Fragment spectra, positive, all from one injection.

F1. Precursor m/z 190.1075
large [over 50%] | 173.0810 [C8H13O4+ (loss of NH3)], 162.0551, 137.0599 [C8H9O2+ (loss of 2 H2O + NH3)]
medium [15 to 50%] | 155.0704 [C8H11O3+ (loss of H2O + NH3)], 127.0755 [C7H11O2+ (loss of CH5NO2)], 109.0649 [C7H9O+ (loss of CH7NO3)]
small [up to 15%] | 172.0756, 123.1167, 120.0811, 111.0442 [C6H7O2+ (loss of C2H9NO2)], 102.0915, 93.0700, 81.0701 [C6H9+]
Annotation: C8H16NO4+; most likely C8H12O4 as [M+NH4]+. No structure assigned. Elutes at 2.9 min.

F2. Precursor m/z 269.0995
large [over 50%] | 269.0993 [C11H18NaO6+ precursor]
small [up to 15%] | 251.1375, 251.0883, 246.0416, 233.0813, 225.1300, 223.0944 [C10H16NaO4+ (loss of CH2O2)], 209.0804 [C11H13O4+ (loss of H5NaO2)], 207.1000 [C10H16NaO3+ (loss of CH2O3)], 205.0856, 191.0703 [C11H11O3+ (loss of H7NaO3)], 181.0839 [C8H14NaO3+ (loss of C3H4O3)], 177.0910 [C11H13O2+ (loss of H5NaO4)], 177.0541 [C10H9O3+ (loss of CH9NaO3)], 165.0900, 163.0755 [C10H11O2+], 161.0961, 161.0593 [C10H9O2+], 159.0804, 153.0902 [C9H13O2+], 149.0595 [C9H9O2+], 145.1008, 145.0648 [C10H9O+], 135.0806 [C9H11O+], 131.0856 [C10H11+], 125.0213 [C4H6NaO3+], 121.0646 [C8H9O+], 113.0598 [C6H9O2+], 109.0652 [C7H9O+], 107.0855 [C8H11+], 105.0699 [C8H9+], 97.0648 [C6H9O+], 95.0490 [C6H7O+], 93.0700 [C7H9+], 83.0494 [C5H7O+], 81.0701 [C6H9+]
Annotation: The ion is C11H18NaO6+. Elutes at 3.0 min.

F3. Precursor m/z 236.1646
large [over 50%] | 236.1648 [C14H22NO2+ precursor], 91.0543 [C7H7+]
medium [15 to 50%] | 144.1021 [C7H14NO2+ (loss of C7H8)]
small [up to 15%] | 218.1547, 218.1181, 218.0818, 204.0432, 195.0626, 191.0811, 190.1229, 190.0865, 172.0177, 146.0600, 136.1121 [C9H14N+], 101.0597 [C5H9O2+], 84.0808
Annotation: C14H22NO2+; most likely C14H22NO2 as [M]+. No structure assigned. Elutes at 3.0 min.
Structure candidates for C14H22NO2 [M]+, most likely first: C[N+](C)(CCCCC(=O)O)Cc1ccccc1 (in silico), p=0.17 | none of these, p=0.83

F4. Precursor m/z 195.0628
large [over 50%] | 195.0630 [C8H12NaO4+ precursor]
medium [15 to 50%] | 121.0650 [C8H9O+ (loss of H3NaO3)]
small [up to 15%] | 177.1394, 177.1012, 177.0906, 177.0675, 177.0544, 167.0702, 165.1022, 163.0865, 153.0911, 153.0547 [C8H9O3+ (loss of H3NaO)], 150.0913, 149.0965, 149.0602, 139.0753, 138.0662, 136.0477, 135.0804, 135.0442 [C8H7O2+ (loss of H5NaO2)], 133.0862, 131.0858, 131.0606, 123.0804, 121.1013, 111.0440 [C6H7O2+ (loss of C2H5NaO2)], 109.1015, 109.0650 [C7H9O+ (loss of CH3NaO3)], 107.0857, 107.0490 [C7H7O+ (loss of CH5NaO3)], 105.0699, 95.0492 [C6H7O+], 93.0699 [C7H9+], 91.0543 [C7H7+], 89.0599 [C4H9O2+], 79.0545 [C6H7+]
Annotation: C8H12NaO4+; most likely C8H12O4 as [M+Na]+. No structure assigned. Another ion of the same compound would help confirm this. Elutes at 2.9 min.

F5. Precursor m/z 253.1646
large [over 50%] | 89.0599 [C4H9O2+]
medium [15 to 50%] | 195.1230 [C8H19O5+ (loss of C3H6O)], 133.0861 [C6H13O3+]
small [up to 15%] | 235.0953, 230.0704, 217.0861, 212.0593, 207.1000, 193.1230, 193.0862, 189.0914, 179.1059, 179.0705, 177.1125 [C8H17O4+ (loss of C3H8O2)], 175.1122, 175.0751, 161.0963, 161.0603, 151.0967 [C6H15O4+], 147.1018 [C7H15O3+], 147.0807, 139.0752, 137.0968, 135.0809, 133.0646, 124.0760, 121.1012, 121.0653, 119.0855, 111.0442, 107.0857, 107.0702 [C4H11O3+], 105.0701, 103.0754 [C5H11O2+], 93.0701, 87.0443 [C4H7O2+]
Annotation: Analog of Tetraethyleneglycol monobutyl ether (CCCCOCCOCCOCCOCCO); mass difference +1.9793, +O -CH2. That gives C11H24O6 ([M+H]+). The formula is firmer than the structure. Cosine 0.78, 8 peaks. Elutes at 3.0 min.

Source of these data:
Organism: Pseudo-nitzschia subpacifica
MS platform: Q-Exactive
Extract: filtered (DOM)
Material: culture dissolved organic matter
Dataset: Pseudonitzschia Metabolomes
Keywords: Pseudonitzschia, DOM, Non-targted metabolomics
